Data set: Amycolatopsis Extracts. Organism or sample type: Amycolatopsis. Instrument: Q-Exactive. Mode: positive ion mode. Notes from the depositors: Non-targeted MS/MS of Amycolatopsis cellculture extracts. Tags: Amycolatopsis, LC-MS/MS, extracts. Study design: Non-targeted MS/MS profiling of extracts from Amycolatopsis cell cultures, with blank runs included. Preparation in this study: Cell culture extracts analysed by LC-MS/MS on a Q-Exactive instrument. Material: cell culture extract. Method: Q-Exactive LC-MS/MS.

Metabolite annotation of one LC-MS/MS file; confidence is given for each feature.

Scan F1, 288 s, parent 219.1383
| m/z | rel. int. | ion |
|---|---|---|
| 121.0649 | 4 | C8H9O+ (C6H10O lost) |
| 149.0963 | 4 | C10H13O+ (C4H6O lost) |
| 163.0755 | 16 | C10H11O2+ (C4H8 lost) |
| 164.0834 | 26 | C10H12O2+• |
| 177.0912 | 100 | C11H13O2+ (C3H6 lost) |
| 191.1067 | 9 | C12H15O2+ (C2H4 lost) |
| 219.1383 | 68 | C14H19O2+ (precursor) |
Result: The ion is C14H19O2+.
Structure candidates for C14H18O2 [M+H]+, most likely first: 2,2,7,7-tetramethyl-3,6-dihydrofuro[3,2-g][1]benzofuran, CC1(C)Cc2ccc3c(c2O1)OC(C)(C)C3 12%; 3,8-dimethyl-2,3,4,7,8,9-hexahydropyrano[2,3-g]chromene, CC1COc2cc3c(cc2C1)OCC(C)C3 5%; 2,2-dimethyl-7-(2-methylprop-2-enoxy)-3H-1-benzofuran, C=C(C)COc1cccc2c1OC(C)(C)C2 4%; something else 79%

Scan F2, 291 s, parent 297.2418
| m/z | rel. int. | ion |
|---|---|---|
| 81.0701 | 51 | C6H9+ |
| 83.0857 | 15 | C6H11+ |
| 93.0699 | 16 | C7H9+ |
| 95.0856 | 66 | C7H11+ |
| 97.1013 | 12 | C7H13+ |
| 107.0856 | 17 | C8H11+ |
| 109.1012 | 39 | C8H13+ |
| 121.1012 | 25 | C9H13+ |
| 123.1169 | 18 | C9H15+ |
| 135.1169 | 17 | C10H15+ |
| 149.1327 | 12 | C11H17+ |
| 261.2210 | 31 | C18H29O+ (2 H2O lost) |
| 279.2315 | 100 | C18H31O2+ (H2O lost) |
| 297.2418 | 25 | C18H33O3+ (precursor) |
Result: The ion is C18H33O3+.

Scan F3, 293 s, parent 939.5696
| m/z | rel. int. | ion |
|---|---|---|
| 75.0442 | 6 | C3H7O2+ |
| 98.9844 | 10 | H4O4P+ |
| 155.0106 | 62 | C3H8O5P+ |
| 329.2686 | 79 | C19H37O4+ |
| 409.2345 | 32 |  |
| 452.2774 | 62 |  |
| 470.2879 | 100 |  |
Result: The ion is C42H89N2O16P2+. Likely class: Glycerophospholipids.

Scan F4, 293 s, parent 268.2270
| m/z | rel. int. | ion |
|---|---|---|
| 81.0701 | 52 | C6H9+ |
| 83.0857 | 13 | C6H11+ |
| 93.0700 | 13 | C7H9+ |
| 95.0856 | 48 | C7H11+ |
| 107.0856 | 11 | C8H11+ |
| 109.1013 | 37 | C8H13+ |
| 121.1013 | 20 | C9H13+ |
| 123.1169 | 20 | C9H15+ |
| 135.1169 | 15 | C10H15+ |
| 149.1326 | 15 | C11H17+ |
| 205.1951 | 9 | C15H25+ (CH5NO2 lost) |
| 233.1902 | 9 | C16H25O+ (H2O + NH3 lost) |
| 251.2006 | 100 | C16H27O2+ (NH3 lost) |
| 268.2280 | 17 | C16H30NO2+ (precursor) |
Result: The ion is C16H30NO2+.

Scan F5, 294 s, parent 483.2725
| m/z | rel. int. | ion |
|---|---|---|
| 81.0701 | 10 | C6H9+ |
| 83.0857 | 9 | C6H11+ |
| 93.0699 | 4 | C7H9+ |
| 95.0856 | 9 | C7H11+ |
| 97.1014 | 8 | C7H13+ |
| 98.9843 | 24 | H4O4P+ |
| 109.1014 | 5 | C8H13+ |
| 121.1011 | 6 | C9H13+ |
| 135.1169 | 6 | C10H15+ |
| 155.0105 | 61 | C3H8O5P+ |
| 311.2576 | 100 | C19H35O3+ |
| 329.2687 | 9 | C19H37O4+ |
Result: Likely formula C22H43O9P ([M+H]+, ion C22H44O9P+). Likely class: Glycerophospholipids.

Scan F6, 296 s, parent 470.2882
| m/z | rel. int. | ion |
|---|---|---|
| 75.0444 | 12 | C3H7O2+ |
| 83.0857 | 10 | C6H11+ |
| 89.0599 | 5 | C4H9O2+ |
| 97.1013 | 9 | C7H13+ |
| 98.9844 | 18 | H4O4P+ |
| 111.1168 | 5 | C8H15+ |
| 155.0105 | 91 | C3H8O5P+ |
| 173.0214 | 5 | C3H10O6P+ |
| 329.2686 | 100 | C19H37O4+ |
| 409.2356 | 23 | C19H38O7P+ (C2H7NO lost) |
| 452.2772 | 10 | C21H43NO7P+ (H2O lost) |
| 470.2871 | 7 | C21H45NO8P+ (precursor) |
Result: The ion is C21H45NO8P+. Likely class: Glycerophospholipids.

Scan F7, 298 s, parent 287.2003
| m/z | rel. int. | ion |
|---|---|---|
| 81.0701 | 2 | C6H9+ |
| 85.0650 | 3 | C5H9O+ |
| 95.0855 | 3 | C7H11+ |
| 109.0648 | 3 | C7H9O+ |
| 131.0859 | 3 | C10H11+ |
| 171.0806 | 29 | C12H11O+ |
| 171.1162 | 3 | C13H15+ |
| 209.1331 | 4 | C16H17+ (C3H10O2 lost) |
| 213.1276 | 51 | C15H17O+ (C4H10O lost) |
| 226.1350 | 4 |  |
| 227.1434 | 45 | C16H19O+ (C3H8O lost) |
| 269.1545 | 5 |  |
| 269.1897 | 33 | C19H25O+ (H2O lost) |
| 287.2003 | 100 | C19H27O2+ (precursor) |
Result: The ion is C19H27O2+.

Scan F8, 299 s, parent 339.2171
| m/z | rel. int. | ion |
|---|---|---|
| 109.1013 | 11 | C8H13+ |
| 127.0391 | 5 | C6H7O3+ |
| 139.0391 | 100 | C7H7O3+ |
| 153.0548 | 6 | C8H9O3+ |
| 167.0704 | 10 | C9H11O3+ |
| 181.0860 | 66 | C10H13O3+ |
| 191.0703 | 4 |  |
| 205.1591 | 7 | C14H21O+ |
| 235.1329 | 7 | C14H19O3+ |
| 289.1796 | 9 | C18H25O3+ (CH6O2 lost) |
| 307.1899 | 11 | C18H27O4+ (CH4O lost) |
| 321.2065 | 9 | C19H29O4+ (H2O lost) |
| 339.2165 | 20 | C19H31O5+ (precursor) |
Result: Tentative composition C19H31O5+.

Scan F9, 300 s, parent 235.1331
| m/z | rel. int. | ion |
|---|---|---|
| 85.0286 | 5 | C4H5O2+ |
| 139.0391 | 100 | C7H7O3+ (C7H12 lost) |
| 161.0598 | 5 | C10H9O2+ (C4H10O lost) |
| 235.1333 | 28 | C14H19O3+ (precursor) |
Result: The ion is C14H19O3+. Likely class: Pyrans.

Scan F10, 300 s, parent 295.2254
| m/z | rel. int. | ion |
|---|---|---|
| 81.0701 | 28 | C6H9+ |
| 93.0700 | 18 | C7H9+ |
| 95.0491 | 22 | C6H7O+ |
| 95.0855 | 25 | C7H11+ |
| 105.0336 | 25 | C7H5O+ |
| 107.0855 | 17 | C8H11+ |
| 109.1012 | 18 | C8H13+ |
| 121.1012 | 21 | C9H13+ |
| 129.0697 | 23 | C10H9+ |
| 135.1168 | 16 | C10H15+ |
| 181.0864 | 15 | C10H13O3+ |
| 223.1330 | 16 | C13H19O3+ (C5H12 lost) |
| 277.2159 | 100 | C18H29O2+ (H2O lost) |
| 295.2256 | 83 | C18H31O3+ (precursor) |
Result: Tentative composition C18H31O3+.

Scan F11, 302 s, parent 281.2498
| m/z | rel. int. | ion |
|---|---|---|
| 81.0701 | 79 | C6H9+ |
| 83.0857 | 74 | C6H11+ |
| 95.0856 | 100 | C7H11+ |
| 97.1013 | 70 | C7H13+ |
| 107.0855 | 37 | C8H11+ |
| 109.1013 | 65 | C8H13+ |
| 119.0857 | 36 | C9H11+ |
| 121.1012 | 38 | C9H13+ |
| 123.1169 | 45 | C9H15+ |
| 133.1013 | 45 | C10H13+ |
| 147.1167 | 38 | C11H15+ |
| 161.1326 | 34 |  |
| 245.2267 | 34 | C18H29+ (2 H2O lost) |
| 281.2475 | 33 | C18H33O2+ (precursor) |
Result: The ion is C18H33O2+. Likely class: Fatty Acyls.

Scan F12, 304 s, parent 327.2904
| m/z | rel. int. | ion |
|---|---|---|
| 81.0701 | 32 | C6H9+ |
| 83.0857 | 19 | C6H11+ |
| 85.1014 | 15 | C6H13+ |
| 95.0856 | 41 | C7H11+ |
| 97.1013 | 16 | C7H13+ |
| 100.0757 | 17 |  |
| 109.1013 | 29 | C8H13+ |
| 121.1012 | 11 | C9H13+ |
| 123.1168 | 15 | C9H15+ |
| 135.1171 | 7 | C10H15+ |
| 265.2160 | 65 | C17H29O2+ (C3H10O lost) |
| 282.2425 | 35 |  |
| 283.2264 | 8 | C17H31O3+ (C3H8 lost) |
| 327.2890 | 100 | C20H39O3+ (precursor) |
Result: The ion is C20H39O3+.

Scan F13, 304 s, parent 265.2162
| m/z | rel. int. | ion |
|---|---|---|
| 81.0701 | 76 | C6H9+ |
| 83.0858 | 17 | C6H11+ |
| 93.0699 | 18 | C7H9+ |
| 95.0856 | 100 | C7H11+ |
| 97.1013 | 14 | C7H13+ |
| 105.0335 | 19 | C7H5O+ |
| 107.0856 | 19 | C8H11+ |
| 109.1013 | 47 | C8H13+ |
| 121.1014 | 22 | C9H13+ |
| 123.1168 | 24 | C9H15+ |
| 135.1168 | 20 | C10H15+ |
| 145.0648 | 19 |  |
| 149.1326 | 12 | C11H17+ |
| 265.2163 | 46 | C17H29O2+ (precursor) |
Result: The ion is C17H29O2+. Likely class: Fatty Acyls.

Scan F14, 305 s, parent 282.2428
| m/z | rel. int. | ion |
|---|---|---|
| 81.0701 | 58 | C6H9+ |
| 83.0857 | 13 | C6H11+ |
| 93.0700 | 11 | C7H9+ |
| 95.0856 | 65 | C7H11+ |
| 97.1013 | 12 | C7H13+ |
| 107.0856 | 11 | C8H11+ |
| 109.1013 | 39 | C8H13+ |
| 121.1013 | 15 | C9H13+ |
| 123.1169 | 20 | C9H15+ |
| 135.1169 | 15 | C10H15+ |
| 149.1326 | 10 | C11H17+ |
| 247.2058 | 11 | C17H27O+ (H2O + NH3 lost) |
| 265.2161 | 100 | C17H29O2+ (NH3 lost) |
| 282.2448 | 16 | C17H32NO2+ (precursor) |
Result: The ion is C17H32NO2+.

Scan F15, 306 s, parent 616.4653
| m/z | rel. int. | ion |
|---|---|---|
| 83.0858 | 7 | C6H11+ |
| 85.1014 | 35 | C6H13+ |
| 87.0442 | 9 | C4H7O2+ |
| 89.0598 | 100 | C4H9O2+ |
| 117.0912 | 11 | C6H13O2+ |
| 133.0860 | 67 | C6H13O3+ |
| 154.0866 | 9 | C8H12NO2+ |
| 177.1124 | 22 | C8H17O4+ |
| 204.1745 | 10 | C14H22N+ |
| 222.1854 | 10 | C14H24NO+ |
| 229.2169 | 9 | C14H29O2+ |
| 302.1509 | 30 |  |
| 447.3459 | 7 |  |
| 599.4363 | 10 | C30H63O11+ (NH3 lost) |
Result: Likely formula C30H62O11 ([M+NH4]+, ion C30H66NO11+). Likely class: Organooxygen compounds.
Structure candidates for C30H62O11 [M+NH4]+, most likely first: CCCCCCCCCCOCCOCCOCCOCCOCCOCCOCCOCCOCCOCCO 46%; something else 54%

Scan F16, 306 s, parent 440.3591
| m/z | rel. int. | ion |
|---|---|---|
| 83.0858 | 9 | C6H11+ |
| 85.1014 | 40 | C6H13+ |
| 89.0598 | 100 | C4H9O2+ |
| 99.1168 | 4 | C7H15+ |
| 133.0860 | 67 | C6H13O3+ |
| 141.1639 | 6 | C10H21+ |
| 177.1122 | 21 | C8H17O4+ |
| 229.2165 | 8 | C14H29O2+ |
| 273.2420 | 5 |  |
| 283.1748 | 25 | C12H27O7+ |
| 423.3320 | 39 | C22H47O7+ (NH3 lost) |
Result: Likely formula C22H46O7 ([M+NH4]+, ion C22H50NO7+). Likely class: Organooxygen compounds.
Structure candidates for C22H46O7 [M+NH4]+, most likely first: CCCCCCCCCCOCCOCCOCCOCCOCCOCCO 45%; CC(C)CCCCCCCOCCOCCOCCOCCOCCOCCO 6%; something else 49%

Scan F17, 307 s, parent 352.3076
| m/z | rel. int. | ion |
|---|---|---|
| 83.0858 | 7 | C6H11+ |
| 85.1013 | 44 | C6H13+ |
| 89.0598 | 100 |  |
| 99.1170 | 4 | C7H15+ |
| 107.0704 | 7 | C4H11O3+ |
| 133.0860 | 55 |  |
| 141.1639 | 4 | C10H21+ |
| 151.0967 | 8 | C6H15O4+ |
| 177.1123 | 15 |  |
| 195.1227 | 68 | C8H19O5+ |
| 335.2790 | 84 | C18H39O5+ (NH3 lost) |
Result: Likely formula C18H38O5 ([M+NH4]+, ion C18H42NO5+). Likely class: Organooxygen compounds.
Structure candidates for C18H38O5 [M+NH4]+, most likely first: 2-[2-[2-(2-decoxyethoxy)ethoxy]ethoxy]ethanol, CCCCCCCCCCOCCOCCOCCOCCO 37%; 2-[2-[2-[2-(8-methylnonoxy)ethoxy]ethoxy]ethoxy]ethanol, CC(C)CCCCCCCOCCOCCOCCOCCO 5%; something else 58%

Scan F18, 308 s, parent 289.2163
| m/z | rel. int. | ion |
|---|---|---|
| 85.0650 | 100 | C5H9O+ |
| 109.1013 | 7 | C8H13+ |
| 187.1120 | 7 | C13H15O+ |
| 189.0911 | 8 | C12H13O2+ |
| 215.1436 | 7 | C15H19O+ (C4H10O lost) |
| 233.0916 | 15 |  |
| 271.1689 | 4 |  |
| 271.2048 | 24 | C19H27O+ (H2O lost) |
| 289.2155 | 11 | C19H29O2+ (precursor) |
Result: The ion is C19H29O2+.

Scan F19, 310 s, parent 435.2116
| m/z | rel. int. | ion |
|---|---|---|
| 89.0598 | 6 | C4H9O2+ |
| 115.0755 | 25 | C6H11O2+ |
| 146.9819 | 26 | C2H5NaO4P+ |
| 203.0444 | 7 | C6H13NaO4P+ |
| 221.0553 | 11 | C6H15NaO5P+ |
| 321.1438 | 100 | C12H27NaO6P+ |
| 435.2126 | 9 | C18H37NaO8P+ (precursor) |
Result: Likely formula C18H37O8P ([M+Na]+, ion C18H37NaO8P+). Likely class: Organic phosphoric acids and derivatives.
Structure candidates for C18H37O8P [M+Na]+, most likely first: bis(2-butoxyethyl) 2-(4-oxobutoxy)ethyl phosphate, CCCCOCCOP(=O)(OCCOCCCC)OCCOCCCC=O 11%; CCCCOCCOP(=O)(OCCOCCCC)OCCOC(=O)CCC (in silico) 8%; CCCCOCCOP(=O)(OCCOCCCC)OCCOC(=O)C(C)C (in silico) 3%; something else 78%

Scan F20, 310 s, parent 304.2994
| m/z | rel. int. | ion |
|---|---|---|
| 91.0543 | 38 | C7H7+ |
| 212.2374 | 24 | C14H30N+ (C7H8 lost) |
| 304.2994 | 100 | C21H38N+ (precursor) |
Result: The ion is C21H38N+. Likely class: Benzene and substituted derivatives.

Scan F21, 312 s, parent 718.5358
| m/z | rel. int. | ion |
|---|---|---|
| 85.1014 | 32 | C6H13+ |
| 87.0442 | 14 | C4H7O2+ |
| 89.0598 | 100 | C4H9O2+ |
| 97.1013 | 7 | C7H13+ |
| 99.1169 | 6 | C7H15+ |
| 117.0911 | 12 | C6H13O2+ |
| 133.0860 | 66 | C6H13O3+ |
| 155.1798 | 5 | C11H23+ |
| 177.1123 | 23 | C8H17O4+ |
| 221.1387 | 5 | C10H21O5+ |
| 243.2318 | 5 | C15H31O2+ |
| 287.2578 | 5 | C17H35O3+ |
| 701.5053 | 7 | C35H73O13+ (NH3 lost) |
| 718.5353 | 10 | C35H76NO13+ (precursor) |
Result: Likely formula C35H72O13 ([M+NH4]+, ion C35H76NO13+). Likely class: Organooxygen compounds.
Structure candidates for C35H72O13 [M+NH4]+, most likely first: CCCCCCCCCCCOCCOCCOCCOCCOCCOCCOCCOCCOCCOCCOCCOCCO 48%; something else 52%

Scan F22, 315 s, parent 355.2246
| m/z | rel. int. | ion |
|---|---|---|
| 83.0858 | 22 | C6H11+ |
| 98.9843 | 25 | H4O4P+ |
| 101.0962 | 34 | C6H13O+ |
| 125.0001 | 8 | C2H6O4P+ |
| 143.0106 | 15 | C2H8O5P+ |
| 199.0731 | 100 | C6H16O5P+ |
| 255.1357 | 28 | C10H24O5P+ |
| 299.1615 | 13 | C12H28O6P+ (C4H8 lost) |
| 355.2233 | 9 | C16H36O6P+ (precursor) |
Result: Likely formula C16H35O6P ([M+H]+, ion C16H36O6P+). Likely class: Organic phosphoric acids and derivatives.
Structure candidates for C16H35O6P [M+H]+, most likely first: CCCCOCCOP(=O)(OCCCC)OCCOCCCC (in silico) 22%; something else 78%

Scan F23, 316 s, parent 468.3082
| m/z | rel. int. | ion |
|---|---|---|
| 85.1013 | 10 | C6H13+ |
| 89.0598 | 30 | C4H9O2+ |
| 95.0855 | 5 | C7H11+ |
| 133.0860 | 17 | C6H13O3+ |
| 155.0103 | 6 | C3H8O5P+ |
| 177.1121 | 5 | C8H17O4+ |
| 296.2945 | 9 | C19H38NO+ |
| 327.2891 | 100 | C20H39O3+ |
| 407.2551 | 4 | C20H40O6P+ (C2H7NO lost) |
Result: [M+H]+ of LPE 17:0, C22H46NO7P (rule-based lipid annotation).

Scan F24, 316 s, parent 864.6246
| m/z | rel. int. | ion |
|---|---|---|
| 85.1013 | 24 | C6H13+ |
| 87.0442 | 19 | C4H7O2+ |
| 89.0598 | 100 | C4H9O2+ |
| 97.1013 | 5 | C7H13+ |
| 99.1169 | 5 | C7H15+ |
| 111.1169 | 5 | C8H15+ |
| 117.0911 | 13 | C6H13O2+ |
| 131.0703 | 5 | C6H11O3+ |
| 133.0860 | 66 | C6H13O3+ |
| 177.1122 | 20 | C8H17O4+ |
| 447.3473 | 4 | C28H47O4+ |
| 864.6274 | 6 | C42H90NO16+ (precursor) |
Result: Likely formula C42H86O16 ([M+NH4]+, ion C42H90NO16+). Likely class: Organooxygen compounds.
Structure candidates for C42H86O16 [M+NH4]+, most likely first: CCCCCCCCCCCCOCCOCCOCCOCCOCCOCCOCCOCCOCCOCCOCCOCCOCCOCCOCCO 30%; something else 70%

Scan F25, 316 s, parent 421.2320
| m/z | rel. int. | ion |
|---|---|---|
| 141.0885 | 2 | C6H14NaO2+ |
| 146.9818 | 34 | C2H5NaO4P+ |
| 203.0443 | 7 | C6H13NaO4P+ |
| 221.0551 | 12 | C6H15NaO5P+ |
| 321.1434 | 31 | C12H27NaO6P+ |
| 421.2326 | 100 | C18H39NaO7P+ (precursor) |
Result: The ion is C18H39NaO7P+. Likely class: Organic phosphoric acids and derivatives.

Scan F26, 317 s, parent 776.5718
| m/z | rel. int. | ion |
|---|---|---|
| 85.1013 | 27 | C6H13+ |
| 87.0442 | 14 | C4H7O2+ |
| 89.0598 | 100 | C4H9O2+ |
| 97.1012 | 6 | C7H13+ |
| 111.1169 | 6 | C8H15+ |
| 117.0910 | 13 | C6H13O2+ |
| 131.0703 | 5 | C6H11O3+ |
| 133.0859 | 68 | C6H13O3+ |
| 177.1122 | 22 | C8H17O4+ |
| 221.1385 | 5 | C10H21O5+ |
| 301.2730 | 4 | C18H37O3+ |
| 447.3470 | 4 |  |
| 759.5464 | 4 | C38H79O14+ (NH3 lost) |
| 776.5734 | 7 | C38H82NO14+ (precursor) |
Result: Likely formula C38H78O14 ([M+NH4]+, ion C38H82NO14+). Likely class: Organooxygen compounds.
Structure candidates for C38H78O14 [M+NH4]+, most likely first: CCCCCCCCCCCCOCCOCCOCCOCCOCCOCCOCCOCCOCCOCCOCCOCCOCCO 30%; something else 70%

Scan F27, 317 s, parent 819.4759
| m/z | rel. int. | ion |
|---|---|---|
| 146.9818 | 18 |  |
| 221.0551 | 6 | C6H15NaO5P+ |
| 321.1436 | 19 | C12H27NaO6P+ |
| 421.2327 | 100 | C18H39NaO7P+ |
Result: The ion is C36H78NaO14P2+. Likely class: Organic phosphoric acids and derivatives.

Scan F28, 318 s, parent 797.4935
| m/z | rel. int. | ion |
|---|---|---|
| 83.0857 | 19 | C6H11+ |
| 98.9842 | 11 | H4O4P+ |
| 101.0962 | 31 | C6H13O+ |
| 124.9997 | 4 | C2H6O4P+ |
| 143.0104 | 12 | C2H8O5P+ |
| 199.0730 | 100 | C6H16O5P+ |
| 299.1613 | 89 | C12H28O6P+ |
| 399.2508 | 56 | C18H40O7P+ |
Result: The ion is C36H79O14P2+. Likely class: Organic phosphoric acids and derivatives.

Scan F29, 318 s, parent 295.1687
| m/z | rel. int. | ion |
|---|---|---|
| 91.0543 | 17 | C7H7+ |
| 105.0699 | 100 | C8H9+ |
| 117.0699 | 5 | C9H9+ |
| 119.0856 | 5 | C9H11+ |
| 129.0699 | 7 | C10H9+ |
| 131.0856 | 40 | C10H11+ |
| 143.0856 | 20 | C11H11+ |
| 171.1169 | 27 | C13H15+ |
| 181.1012 | 6 | C14H13+ |
| 199.1118 | 6 | C14H15O+ (C6H8O lost) |
| 217.1224 | 5 | C14H17O2+ (C6H6 lost) |
| 259.1479 | 4 | C20H19+ (2 H2O lost) |
| 277.1583 | 11 | C20H21O+ (H2O lost) |
| 295.1689 | 6 | C20H23O2+ (precursor) |
Result: Likely formula C20H22O2 ([M+H]+, ion C20H23O2+).

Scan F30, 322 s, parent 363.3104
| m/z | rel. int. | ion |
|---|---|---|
| 85.1014 | 45 | C6H13+ |
| 89.0598 | 100 |  |
| 99.1168 | 5 | C7H15+ |
| 107.0704 | 5 | C4H11O3+ |
| 111.1170 | 4 | C8H15+ |
| 133.0860 | 48 |  |
| 151.0966 | 8 | C6H15O4+ |
| 177.1123 | 10 |  |
| 195.1228 | 48 | C8H19O5+ |
| 363.3108 | 15 | C20H43O5+ (precursor) |
Result: The ion is C20H43O5+. Likely class: Organooxygen compounds.

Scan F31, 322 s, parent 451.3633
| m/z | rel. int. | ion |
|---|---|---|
| 85.1014 | 32 | C6H13+ |
| 89.0598 | 100 |  |
| 97.1013 | 4 | C7H13+ |
| 99.1169 | 4 | C7H15+ |
| 111.1169 | 5 | C8H15+ |
| 133.0860 | 56 |  |
| 177.1123 | 15 |  |
| 283.1749 | 11 | C12H27O7+ |
Result: The ion is C24H51O7+. Likely class: Organooxygen compounds.

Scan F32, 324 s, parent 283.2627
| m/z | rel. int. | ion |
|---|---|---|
| 81.0701 | 80 | C6H9+ |
| 83.0857 | 100 | C6H11+ |
| 85.1013 | 62 | C6H13+ |
| 93.0700 | 46 | C7H9+ |
| 95.0856 | 85 | C7H11+ |
| 97.1013 | 91 | C7H13+ |
| 107.0856 | 53 | C8H11+ |
| 109.1013 | 57 | C8H13+ |
| 121.1012 | 76 | C9H13+ |
| 135.1168 | 88 | C10H15+ |
| 149.1326 | 74 | C11H17+ |
| 163.1482 | 54 |  |
| 247.2420 | 93 | C18H31+ (2 H2O lost) |
| 265.2524 | 55 | C18H33O+ (H2O lost) |
Result: The ion is C18H35O2+.

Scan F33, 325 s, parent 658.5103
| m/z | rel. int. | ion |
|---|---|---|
| 85.1013 | 28 | C6H13+ |
| 87.0442 | 8 | C4H7O2+ |
| 89.0598 | 100 | C4H9O2+ |
| 99.1168 | 4 | C7H15+ |
| 111.1169 | 5 | C8H15+ |
| 117.0910 | 9 | C6H13O2+ |
| 133.0859 | 73 | C6H13O3+ |
| 177.1122 | 26 | C8H17O4+ |
| 221.1385 | 6 | C10H21O5+ |
| 315.2891 | 5 | C19H39O3+ |
| 459.2803 | 5 |  |
| 641.4837 | 11 | C33H69O11+ (NH3 lost) |
| 658.5104 | 8 | C33H72NO11+ (precursor) |
Result: Level 3: related to the [M+NH4]+ ion of Polidocanol, CCCCCCCCCCCCOCCOCCOCCOCCOCCOCCOCCOCCOCCO, with +C3H6O (+58.0419 Da). 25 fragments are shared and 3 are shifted. That gives C33H68O11 ([M+NH4]+). Treat the relationship as a lead only.
